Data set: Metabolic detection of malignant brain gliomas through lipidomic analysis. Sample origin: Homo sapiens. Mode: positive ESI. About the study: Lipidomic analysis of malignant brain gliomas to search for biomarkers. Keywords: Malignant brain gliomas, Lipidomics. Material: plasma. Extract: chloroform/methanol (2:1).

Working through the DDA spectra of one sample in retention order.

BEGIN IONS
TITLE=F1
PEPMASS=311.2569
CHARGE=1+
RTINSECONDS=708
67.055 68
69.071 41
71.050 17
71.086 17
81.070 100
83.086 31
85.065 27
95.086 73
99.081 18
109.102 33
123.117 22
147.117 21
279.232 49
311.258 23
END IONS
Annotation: Ion formula C19H35O3+; adduct and structure open. Class: Fatty Acyls. (p = 1.00).
Peaks:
- m/z 67.055 C5H7+
- m/z 69.071 C5H9+
- m/z 71.050 C4H7O+
- m/z 71.086 C5H11+
- m/z 81.070 C6H9+
- m/z 83.086 C6H11+
- m/z 85.065 C5H9O+
- m/z 95.086 C7H11+
- m/z 99.081 C6H11O+
- m/z 109.102 C8H13+
- m/z 123.117 C9H15+
- m/z 147.117 C11H15+
- m/z 279.232 C18H31O2+ (loss of CH4O)
- m/z 311.258 C19H35O3+ (precursor)

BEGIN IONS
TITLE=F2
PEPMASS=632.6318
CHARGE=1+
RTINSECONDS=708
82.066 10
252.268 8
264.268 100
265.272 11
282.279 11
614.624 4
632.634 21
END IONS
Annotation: Ion formula C42H82NO2+; adduct and structure open. (p = 1.00).
Peaks:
- m/z 82.066 C5H8N+
- m/z 252.268 C17H34N+
- m/z 264.268 C18H34N+
- m/z 282.279 C18H36NO+
- m/z 614.624 C42H80NO+ (loss of H2O)
- m/z 632.634 C42H82NO2+ (precursor)

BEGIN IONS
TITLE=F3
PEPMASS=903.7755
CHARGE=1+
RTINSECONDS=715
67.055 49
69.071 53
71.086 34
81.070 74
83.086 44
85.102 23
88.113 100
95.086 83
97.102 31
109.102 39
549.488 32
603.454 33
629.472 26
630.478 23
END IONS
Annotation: Ion formula C55H103N2O7+; adduct and structure open. This ion alone may not settle the call. (p = 0.93).
Peaks:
- m/z 67.055 C5H7+
- m/z 69.071 C5H9+
- m/z 71.086 C5H11+
- m/z 81.070 C6H9+
- m/z 83.086 C6H11+
- m/z 85.102 C6H13+
- m/z 88.113 C5H14N+
- m/z 95.086 C7H11+
- m/z 97.102 C7H13+
- m/z 109.102 C8H13+
- m/z 603.454 C36H61NO6+•
